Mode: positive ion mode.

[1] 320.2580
strong (>30%): 91.054 [C7H7+] 320.258 [C20H34NO2+ precursor]
medium (5-30%): 58.066 [C3H8N+] 228.196 [C13H26NO2+ (C7H8 lost)]
weak (<5%): 121.065 [C8H9O+] 302.175
Which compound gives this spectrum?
C20H34NO2+; most likely C20H34NO2 as [M]+. No structure assigned. Likely class: Benzene and substituted derivatives. (p = 0.94). Observed at 256 s.
Candidates for C20H34NO2 [M]+, with the chance of each: C[N+](C)(CCCCCCCCCCC(=O)O)Cc1ccccc1 (in silico), p=17%; other, p=83%

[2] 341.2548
strong (>30%): 341.252 [C17H33N4O3+ precursor]
medium (5-30%): 70.065 [C4H8N+] 83.086 [C6H11+] 84.081 112.087 [C5H10N3+] 115.087 [C5H11N2O+] 116.071 [C5H10NO2+] 158.092 [C6H12N3O2+] 175.119 [C6H15N4O2+] 282.206 [C16H28NO3+ (CH5N3 lost)] 324.228 [C17H30N3O3+ (NH3 lost)]
weak (<5%): 60.056 69.070 [C5H9+] 93.070 [C7H9+] 95.085 [C7H11+] 130.086 167.143 [C11H19O+] 175.144 184.071 184.169 [C11H22NO+] 213.163 323.240
What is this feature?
C17H32N4O3, [M+H]+: FA 11:1 amide of arginine or an isomer (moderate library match). Compound class: N-acyl amide. Observed at 258 s.

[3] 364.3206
strong (>30%): 91.054 [C7H7+] 364.321 [C23H42NO2+ precursor]
medium (5-30%): 58.066 [C3H8N+] 272.258 [C16H34NO2+ (C7H8 lost)]
Annotation?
C23H42NO2+; most likely C23H42NO2 as [M]+. No structure assigned. Likely class: Benzene and substituted derivatives. (p = 0.92). Observed at 259 s.
Candidates for C23H42NO2 [M]+, with the chance of each: benzoxonium chloride, CCCCCCCCCCCC[N+](CCO)(CCO)Cc1ccccc1, p=23%; C[N+](C)(CCCCCCCCCCCCC(O)CO)Cc1ccccc1 (in silico), p=12%; other, p=65%

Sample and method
Source given for the study: environmental samples
Instrument: Q Exactive
Preparation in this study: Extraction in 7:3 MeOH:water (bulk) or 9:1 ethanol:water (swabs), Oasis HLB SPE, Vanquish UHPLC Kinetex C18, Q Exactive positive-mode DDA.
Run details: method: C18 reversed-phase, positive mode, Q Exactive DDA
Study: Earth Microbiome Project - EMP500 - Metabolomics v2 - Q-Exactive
